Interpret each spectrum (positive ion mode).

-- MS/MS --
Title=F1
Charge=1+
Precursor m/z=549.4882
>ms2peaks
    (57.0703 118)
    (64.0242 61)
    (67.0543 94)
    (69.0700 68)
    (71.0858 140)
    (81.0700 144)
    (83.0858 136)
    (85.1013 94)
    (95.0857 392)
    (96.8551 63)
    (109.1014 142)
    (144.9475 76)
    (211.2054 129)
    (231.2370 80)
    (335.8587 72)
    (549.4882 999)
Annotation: C35H65O4+; most likely C35H66O5 as [M+H-H2O]+. No structure assigned. Confidence 0.93.
Fragment ions: m/z 57.0703 C4H9+; m/z 67.0543 C5H7+; m/z 69.0700 C5H9+; m/z 71.0858 C5H11+; m/z 81.0700 C6H9+; m/z 83.0858 C6H11+; m/z 85.1013 C6H13+; m/z 95.0857 C7H11+; m/z 109.1014 C8H13+; m/z 211.2054 C14H27O+; m/z 549.4882 C35H65O4+ precursor

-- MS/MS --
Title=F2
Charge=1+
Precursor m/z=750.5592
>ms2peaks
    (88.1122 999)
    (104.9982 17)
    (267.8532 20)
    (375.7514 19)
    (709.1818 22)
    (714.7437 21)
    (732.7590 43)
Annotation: Unassigned.

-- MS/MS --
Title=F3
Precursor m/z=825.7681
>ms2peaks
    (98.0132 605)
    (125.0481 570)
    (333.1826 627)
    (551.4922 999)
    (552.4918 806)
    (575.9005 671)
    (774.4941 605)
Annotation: Not annotated.

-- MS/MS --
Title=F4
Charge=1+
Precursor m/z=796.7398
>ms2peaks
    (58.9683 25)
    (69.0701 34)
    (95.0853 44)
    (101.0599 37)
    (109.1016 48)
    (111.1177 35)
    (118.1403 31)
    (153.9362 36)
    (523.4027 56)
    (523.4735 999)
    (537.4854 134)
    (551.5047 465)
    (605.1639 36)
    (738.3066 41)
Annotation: [M+NH4]+ of TG 46:0, C49H94O6 (rule-based lipid annotation).
Fragment ions: m/z 95.0853 C7H11+; m/z 109.1016 C8H13+; m/z 523.4735 C33H63O4+; m/z 551.5047 C35H67O4+

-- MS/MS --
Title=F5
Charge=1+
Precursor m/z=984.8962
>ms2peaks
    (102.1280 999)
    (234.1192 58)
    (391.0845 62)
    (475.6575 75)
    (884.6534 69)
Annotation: Ion formula C63H118NO6+; adduct and structure open. Confidence 0.92.

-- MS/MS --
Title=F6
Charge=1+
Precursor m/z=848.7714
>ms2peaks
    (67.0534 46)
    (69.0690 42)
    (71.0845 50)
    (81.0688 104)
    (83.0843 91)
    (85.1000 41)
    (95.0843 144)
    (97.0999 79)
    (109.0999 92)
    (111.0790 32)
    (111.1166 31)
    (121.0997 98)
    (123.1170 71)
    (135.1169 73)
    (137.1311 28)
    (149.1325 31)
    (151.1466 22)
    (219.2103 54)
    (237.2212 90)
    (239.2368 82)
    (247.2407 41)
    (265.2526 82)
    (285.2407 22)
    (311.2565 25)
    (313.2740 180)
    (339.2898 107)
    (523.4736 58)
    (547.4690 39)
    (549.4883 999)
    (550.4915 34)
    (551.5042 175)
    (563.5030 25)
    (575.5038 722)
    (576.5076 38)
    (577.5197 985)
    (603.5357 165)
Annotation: triacylglycerol; TG 50:2; C53H98O6; [M+NH4]+. Only the total of carbons and double bonds is known.
Fragment ions: m/z 67.0534 C5H7+; m/z 69.0690 C5H9+; m/z 123.1170 C9H15+; m/z 135.1169 C10H15+; m/z 219.2103 C16H27+; m/z 237.2212 C16H29O+; m/z 239.2368 C16H31O+; m/z 265.2526 C18H33O+; m/z 313.2740 C19H37O3+; m/z 339.2898 C21H39O3+; m/z 523.4736 C33H63O4+; m/z 549.4883 C35H65O4+; m/z 551.5042 C35H67O4+; m/z 575.5038 C37H67O4+; m/z 577.5197 C37H69O4+; m/z 603.5357 C39H71O4+

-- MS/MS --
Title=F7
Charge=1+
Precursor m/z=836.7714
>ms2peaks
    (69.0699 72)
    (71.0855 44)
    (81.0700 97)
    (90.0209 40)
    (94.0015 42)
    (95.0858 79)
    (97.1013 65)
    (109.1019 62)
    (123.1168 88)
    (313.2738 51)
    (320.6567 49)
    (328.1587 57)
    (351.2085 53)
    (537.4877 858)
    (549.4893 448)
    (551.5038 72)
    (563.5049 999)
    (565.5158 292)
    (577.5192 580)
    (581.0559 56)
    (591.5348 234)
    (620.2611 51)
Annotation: Lipid: TG 49:1 (C52H98O6, [M+NH4]+).
Fragment ions: m/z 69.0699 C5H9+; m/z 71.0855 C5H11+; m/z 81.0700 C6H9+; m/z 95.0858 C7H11+; m/z 97.1013 C7H13+; m/z 109.1019 C8H13+; m/z 123.1168 C9H15+; m/z 313.2738 C19H37O3+; m/z 537.4877 C34H65O4+; m/z 549.4893 C35H65O4+; m/z 551.5038 C35H67O4+; m/z 563.5049 C36H67O4+; m/z 577.5192 C37H69O4+; m/z 591.5348 C38H71O4+

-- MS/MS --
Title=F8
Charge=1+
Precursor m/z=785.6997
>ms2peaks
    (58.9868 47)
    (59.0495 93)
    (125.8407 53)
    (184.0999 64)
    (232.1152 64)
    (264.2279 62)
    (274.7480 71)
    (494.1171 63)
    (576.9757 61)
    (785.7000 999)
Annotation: No confident match or formula.

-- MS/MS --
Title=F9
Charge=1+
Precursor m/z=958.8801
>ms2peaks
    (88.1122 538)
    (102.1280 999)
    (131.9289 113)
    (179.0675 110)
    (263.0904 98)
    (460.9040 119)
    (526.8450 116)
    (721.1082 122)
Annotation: Ion formula C61H116NO6+; adduct and structure open. Class: Glycerolipids. Confidence 0.94.
Fragment ions: m/z 263.0904 C14H15O5+

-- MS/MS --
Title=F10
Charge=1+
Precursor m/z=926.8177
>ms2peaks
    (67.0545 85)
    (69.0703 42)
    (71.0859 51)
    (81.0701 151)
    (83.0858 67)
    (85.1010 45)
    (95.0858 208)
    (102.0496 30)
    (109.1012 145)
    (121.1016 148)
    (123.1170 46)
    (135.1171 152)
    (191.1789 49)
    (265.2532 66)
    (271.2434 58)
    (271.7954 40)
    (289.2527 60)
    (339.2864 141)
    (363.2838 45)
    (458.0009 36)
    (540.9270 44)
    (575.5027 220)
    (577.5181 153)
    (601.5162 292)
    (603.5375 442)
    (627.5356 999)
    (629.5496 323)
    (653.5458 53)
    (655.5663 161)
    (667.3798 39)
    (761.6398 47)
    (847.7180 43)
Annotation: Level 3: TG 56:5 | C59H104O6 | [M+NH4]+. Sum composition; the individual chains are not resolved.
Fragment ions: m/z 67.0545 C5H7+; m/z 69.0703 C5H9+; m/z 71.0859 C5H11+; m/z 81.0701 C6H9+; m/z 83.0858 C6H11+; m/z 85.1010 C6H13+; m/z 95.0858 C7H11+; m/z 109.1012 C8H13+; m/z 121.1016 C9H13+; m/z 123.1170 C9H15+; m/z 135.1171 C10H15+; m/z 191.1789 C14H23+; m/z 265.2532 C18H33O+; m/z 271.2434 C20H31+; m/z 289.2527 C20H33O+; m/z 575.5027 C37H67O4+; m/z 577.5181 C37H69O4+; m/z 603.5375 C39H71O4+; m/z 627.5356 C41H71O4+; m/z 629.5496 C41H73O4+; m/z 655.5663 C43H75O4+

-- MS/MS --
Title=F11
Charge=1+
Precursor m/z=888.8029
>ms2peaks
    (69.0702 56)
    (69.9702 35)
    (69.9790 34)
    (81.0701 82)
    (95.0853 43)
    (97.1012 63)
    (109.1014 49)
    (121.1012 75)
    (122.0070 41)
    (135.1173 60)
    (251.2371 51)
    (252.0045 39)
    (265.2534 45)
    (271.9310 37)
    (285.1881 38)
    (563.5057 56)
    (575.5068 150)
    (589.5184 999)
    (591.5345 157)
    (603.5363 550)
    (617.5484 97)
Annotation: Level 3: TG 53:3 | C56H102O6 | [M+NH4]+.
Fragment ions: m/z 69.0702 C5H9+; m/z 81.0701 C6H9+; m/z 95.0853 C7H11+; m/z 97.1012 C7H13+; m/z 109.1014 C8H13+; m/z 121.1012 C9H13+; m/z 135.1173 C10H15+; m/z 251.2371 C17H31O+; m/z 265.2534 C18H33O+; m/z 563.5057 C36H67O4+; m/z 575.5068 C37H67O4+; m/z 589.5184 C38H69O4+; m/z 591.5345 C38H71O4+; m/z 603.5363 C39H71O4+; m/z 617.5484 C40H73O4+

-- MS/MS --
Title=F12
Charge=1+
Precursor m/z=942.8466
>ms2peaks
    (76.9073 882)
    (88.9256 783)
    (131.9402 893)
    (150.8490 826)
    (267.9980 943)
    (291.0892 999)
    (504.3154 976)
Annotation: Unassigned.

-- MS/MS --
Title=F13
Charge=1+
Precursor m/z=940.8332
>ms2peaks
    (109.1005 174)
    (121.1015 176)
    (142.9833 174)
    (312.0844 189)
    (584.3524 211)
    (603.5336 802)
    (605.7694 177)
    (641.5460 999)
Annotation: Level 3: TG 57:5 | C60H106O6 | [M+NH4]+.
Fragment ions: m/z 109.1005 C8H13+; m/z 121.1015 C9H13+; m/z 603.5336 C39H71O4+

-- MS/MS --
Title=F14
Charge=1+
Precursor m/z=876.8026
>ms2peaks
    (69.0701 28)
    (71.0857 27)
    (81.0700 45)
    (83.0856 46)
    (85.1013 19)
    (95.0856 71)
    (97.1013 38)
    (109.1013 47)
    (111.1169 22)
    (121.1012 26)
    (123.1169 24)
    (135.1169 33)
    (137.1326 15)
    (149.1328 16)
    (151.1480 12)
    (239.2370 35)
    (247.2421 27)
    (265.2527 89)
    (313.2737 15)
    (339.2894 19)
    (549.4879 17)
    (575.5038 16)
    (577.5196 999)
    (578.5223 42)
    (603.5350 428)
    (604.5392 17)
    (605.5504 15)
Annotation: [M+NH4]+ of TG 52:2, C55H102O6 (rule-based lipid annotation). Only the total of carbons and double bonds is known.
Fragment ions: m/z 81.0700 C6H9+; m/z 83.0856 C6H11+; m/z 95.0856 C7H11+; m/z 109.1013 C8H13+; m/z 265.2527 C18H33O+; m/z 577.5196 C37H69O4+; m/z 603.5350 C39H71O4+

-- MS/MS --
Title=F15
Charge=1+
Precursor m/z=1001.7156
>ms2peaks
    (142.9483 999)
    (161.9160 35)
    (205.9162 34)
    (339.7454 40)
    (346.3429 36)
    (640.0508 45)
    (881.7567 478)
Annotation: No confident match or formula.

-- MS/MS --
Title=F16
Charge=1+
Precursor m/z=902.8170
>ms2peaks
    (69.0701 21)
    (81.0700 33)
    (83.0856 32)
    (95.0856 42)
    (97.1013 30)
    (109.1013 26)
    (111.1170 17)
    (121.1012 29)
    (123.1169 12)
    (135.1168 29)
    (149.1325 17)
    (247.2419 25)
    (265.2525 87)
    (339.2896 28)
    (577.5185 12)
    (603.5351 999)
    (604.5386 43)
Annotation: Level 3: TG 54:3 | C57H104O6 | [M+NH4]+. Sum composition; the individual chains are not resolved.
Fragment ions: m/z 95.0856 C7H11+; m/z 265.2525 C18H33O+; m/z 603.5351 C39H71O4+

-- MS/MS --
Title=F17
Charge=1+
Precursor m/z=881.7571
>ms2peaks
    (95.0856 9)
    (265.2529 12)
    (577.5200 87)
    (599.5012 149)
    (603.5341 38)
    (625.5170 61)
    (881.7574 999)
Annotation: C55H102NaO6+; most likely C55H102O6 as [M+Na]+. No structure assigned. Confidence 0.98.
Fragment ions: m/z 95.0856 C7H11+; m/z 265.2529 C18H33O+; m/z 625.5170 C39H70NaO4+; m/z 881.7574 C55H102NaO6+ precursor

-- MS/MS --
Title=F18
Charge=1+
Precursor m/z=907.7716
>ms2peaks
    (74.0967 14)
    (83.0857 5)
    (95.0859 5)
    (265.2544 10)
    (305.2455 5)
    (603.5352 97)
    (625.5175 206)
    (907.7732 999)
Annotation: Tentative composition C57H104NaO6+.

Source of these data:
Organism or sample type: Homo sapiens
Acquired on: Thermo Q Exactive Orbitrap
Strain: LNCaP AI
Material: LNCaP AI cells
Extract: butanol-methanol (1:1)
Method: positive polarity, reversed-phase C18
Sample: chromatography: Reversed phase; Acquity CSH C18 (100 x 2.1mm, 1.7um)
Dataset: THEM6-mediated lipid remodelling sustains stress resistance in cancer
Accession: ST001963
